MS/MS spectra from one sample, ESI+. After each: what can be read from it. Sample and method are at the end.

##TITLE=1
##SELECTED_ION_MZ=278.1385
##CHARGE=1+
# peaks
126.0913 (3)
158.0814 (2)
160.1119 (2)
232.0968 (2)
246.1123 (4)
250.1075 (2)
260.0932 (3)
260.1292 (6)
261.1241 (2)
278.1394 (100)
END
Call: Ion formula C15H20NO4+; adduct and structure open. RT 2.0 min.
Peaks: m/z 126.0913 C7H12NO+ | m/z 158.0814 C7H12NO3+ | m/z 160.1119 C11H14N+ | m/z 232.0968 C13H14NO3+ (loss of C2H6O) | m/z 246.1123 C14H16NO3+ (loss of CH4O) | m/z 250.1075 C13H16NO4+ (loss of C2H4) | m/z 260.1292 C15H18NO3+ (loss of H2O) | m/z 278.1394 C15H20NO4+ (precursor)

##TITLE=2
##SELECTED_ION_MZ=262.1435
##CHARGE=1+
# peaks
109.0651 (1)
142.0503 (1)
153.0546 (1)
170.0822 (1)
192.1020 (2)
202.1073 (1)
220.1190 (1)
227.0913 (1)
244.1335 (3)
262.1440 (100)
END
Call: Ion formula C15H20NO3+; adduct and structure open. RT 2.0 min.
Peaks: m/z 109.0651 C7H9O+ | m/z 142.0503 C6H8NO3+ | m/z 153.0546 C8H9O3+ | m/z 170.0822 C8H12NO3+ (loss of C7H8) | m/z 192.1020 C11H14NO2+ (loss of C4H6O) | m/z 244.1335 C15H18NO2+ (loss of H2O) | m/z 262.1440 C15H20NO3+ (precursor)

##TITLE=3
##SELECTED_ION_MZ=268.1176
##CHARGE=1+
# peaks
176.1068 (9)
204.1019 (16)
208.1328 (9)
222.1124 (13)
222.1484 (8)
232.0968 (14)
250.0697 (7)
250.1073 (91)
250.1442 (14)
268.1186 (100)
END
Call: Ion C13H18NO5+, likely [M+H]+ of C13H17NO5; structure open. RT 2.0 min.
Peaks: m/z 176.1068 C11H14NO+ (loss of C2H4O4) | m/z 204.1019 C12H14NO2+ (loss of CH2O2 + H2O) | m/z 222.1124 C12H16NO3+ (loss of CH2O2) | m/z 232.0968 C13H14NO3+ (loss of 2 H2O) | m/z 250.1073 C13H16NO4+ (loss of H2O) | m/z 268.1186 C13H18NO5+ (precursor)

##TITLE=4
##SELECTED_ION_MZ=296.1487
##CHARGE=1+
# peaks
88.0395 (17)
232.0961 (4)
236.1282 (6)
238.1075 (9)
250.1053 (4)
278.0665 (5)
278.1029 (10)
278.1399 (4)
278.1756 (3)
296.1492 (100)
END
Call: Ion formula C15H22NO5+; adduct and structure open. RT 2.0 min.
Peaks: m/z 88.0395 C3H6NO2+ | m/z 236.1282 C13H18NO3+ (loss of C2H4O2) | m/z 238.1075 C12H16NO4+ (loss of C3H6O) | m/z 278.1399 C15H20NO4+ (loss of H2O) | m/z 296.1492 C15H22NO5+ (precursor)

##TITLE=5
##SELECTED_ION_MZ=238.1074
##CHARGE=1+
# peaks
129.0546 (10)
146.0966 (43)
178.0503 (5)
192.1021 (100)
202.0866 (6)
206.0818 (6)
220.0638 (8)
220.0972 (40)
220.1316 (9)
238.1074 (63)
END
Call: Ion C12H16NO4+, likely [M+H]+ of C12H15NO4; structure open. Class: Carboxylic acids and derivatives. RT 2.1 min.
Peaks: m/z 129.0546 C6H9O3+ | m/z 146.0966 C10H12N+ (loss of C2H4O4) | m/z 178.0503 C9H8NO3+ (loss of C3H8O) | m/z 192.1021 C11H14NO2+ (loss of CH2O2) | m/z 202.0866 C12H12NO2+ (loss of 2 H2O) | m/z 206.0818 C11H12NO3+ (loss of CH4O) | m/z 220.0972 C12H14NO3+ (loss of H2O) | m/z 238.1074 C12H16NO4+ (precursor)

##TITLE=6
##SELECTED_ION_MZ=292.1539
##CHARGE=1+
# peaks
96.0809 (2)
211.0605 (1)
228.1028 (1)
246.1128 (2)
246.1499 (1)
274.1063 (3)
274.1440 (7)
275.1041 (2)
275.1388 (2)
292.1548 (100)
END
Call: Ion formula C16H22NO4+; adduct and structure open. RT 2.1 min.
Peaks: m/z 96.0809 C6H10N+ | m/z 228.1028 C14H14NO2+ (loss of C2H8O2) | m/z 246.1128 C14H16NO3+ (loss of C2H6O) | m/z 246.1499 C15H20NO2+ (loss of CH2O2) | m/z 274.1440 C16H20NO3+ (loss of H2O) | m/z 292.1548 C16H22NO4+ (precursor)

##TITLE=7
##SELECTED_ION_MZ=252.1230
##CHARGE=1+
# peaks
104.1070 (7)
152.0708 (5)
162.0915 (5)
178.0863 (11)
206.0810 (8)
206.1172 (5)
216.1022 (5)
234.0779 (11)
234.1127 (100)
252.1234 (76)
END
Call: Ion C13H18NO4+, likely [M+H]+ of C13H17NO4; structure open. RT 2.2 min.
Peaks: m/z 104.1070 C5H14NO+ | m/z 152.0708 C8H10NO2+ | m/z 162.0915 C10H12NO+ (loss of C3H6O3) | m/z 178.0863 C10H12NO2+ (loss of C3H6O2) | m/z 206.0810 C11H12NO3+ (loss of C2H6O) | m/z 206.1172 C12H16NO2+ (loss of CH2O2) | m/z 216.1022 C13H14NO2+ (loss of 2 H2O) | m/z 234.1127 C13H16NO3+ (loss of H2O) | m/z 252.1234 C13H18NO4+ (precursor)

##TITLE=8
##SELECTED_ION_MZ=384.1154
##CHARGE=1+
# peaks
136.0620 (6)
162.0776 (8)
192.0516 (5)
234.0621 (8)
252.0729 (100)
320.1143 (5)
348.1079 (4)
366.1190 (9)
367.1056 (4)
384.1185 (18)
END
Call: [M+H]+ of C14H17N5O8. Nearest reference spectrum S-N6-succinyladenosine, O=C(O)CC(Nc1ncnc2c1ncn2C1OC(CO)C(O)C1O)C(=O)O; the fit is partial, so an isomer is as likely. Belongs to Purine nucleosides. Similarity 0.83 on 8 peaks. RT 2.2 min.
Peaks: m/z 136.0620 C5H6N5+ | m/z 162.0776 C7H8N5+ | m/z 192.0516 C7H6N5O2+ | m/z 252.0729 C9H10N5O4+ | m/z 384.1185 C14H18N5O8+ (precursor)

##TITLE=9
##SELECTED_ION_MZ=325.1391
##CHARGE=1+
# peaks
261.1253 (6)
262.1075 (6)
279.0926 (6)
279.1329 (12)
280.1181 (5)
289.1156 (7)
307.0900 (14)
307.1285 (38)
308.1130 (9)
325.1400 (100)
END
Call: Ion formula C15H21N2O6+; adduct and structure open. RT 2.3 min.
Peaks: m/z 262.1075 C14H16NO4+ (loss of CH5NO2) | m/z 280.1181 C14H18NO5+ (loss of CH3NO) | m/z 307.1285 C15H19N2O5+ (loss of H2O) | m/z 308.1130 C15H18NO6+ (loss of NH3) | m/z 325.1400 C15H21N2O6+ (precursor)

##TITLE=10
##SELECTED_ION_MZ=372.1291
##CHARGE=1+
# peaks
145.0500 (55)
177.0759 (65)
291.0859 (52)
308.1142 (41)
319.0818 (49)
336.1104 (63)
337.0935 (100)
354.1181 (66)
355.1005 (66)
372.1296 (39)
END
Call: Ion formula C16H22NO9+; adduct and structure open. RT 2.3 min.
Peaks: m/z 145.0500 C6H9O4+ | m/z 177.0759 C7H13O5+ | m/z 291.0859 C15H15O6+ (loss of CH7NO3) | m/z 308.1142 C15H18NO6+ (loss of CH2O2 + H2O) | m/z 319.0818 C16H15O7+ (loss of 2 H2O + NH3) | m/z 337.0935 C16H17O8+ (loss of H2O + NH3) | m/z 354.1181 C16H20NO8+ (loss of H2O) | m/z 372.1296 C16H22NO9+ (precursor)

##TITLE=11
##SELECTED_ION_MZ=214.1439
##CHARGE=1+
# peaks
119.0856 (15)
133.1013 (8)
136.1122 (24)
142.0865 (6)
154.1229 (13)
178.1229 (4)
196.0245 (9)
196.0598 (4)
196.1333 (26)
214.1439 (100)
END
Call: Ion formula C11H20NO3+; adduct and structure open. RT 2.4 min.
Peaks: m/z 119.0856 C9H11+ (loss of C2H9NO3) | m/z 133.1013 C10H13+ (loss of CH7NO3) | m/z 136.1122 C9H14N+ (loss of C2H6O3) | m/z 142.0865 C7H12NO2+ (loss of C4H8O) | m/z 154.1229 C9H16NO+ (loss of C2H4O2) | m/z 178.1229 C11H16NO+ (loss of 2 H2O) | m/z 196.1333 C11H18NO2+ (loss of H2O) | m/z 214.1439 C11H20NO3+ (precursor)

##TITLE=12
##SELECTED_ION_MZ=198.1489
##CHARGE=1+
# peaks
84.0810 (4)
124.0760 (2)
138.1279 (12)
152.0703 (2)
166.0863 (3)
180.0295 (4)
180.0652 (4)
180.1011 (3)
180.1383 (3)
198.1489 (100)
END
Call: Ion formula C11H20NO2+; adduct and structure open. RT 2.4 min.
Peaks: m/z 84.0810 C5H10N+ | m/z 124.0760 C7H10NO+ (loss of C4H10O) | m/z 138.1279 C9H16N+ (loss of C2H4O2) | m/z 180.1383 C11H18NO+ (loss of H2O) | m/z 198.1489 C11H20NO2+ (precursor)

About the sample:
Source given for the study: environmental samples
Mass spectrometer: Q-Exactive
Preparation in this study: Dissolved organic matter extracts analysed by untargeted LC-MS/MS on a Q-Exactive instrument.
Method: Q-Exactive LC-MS/MS
Material: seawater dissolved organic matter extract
Data set: DOM Scripps Pier - 02162016
Keywords: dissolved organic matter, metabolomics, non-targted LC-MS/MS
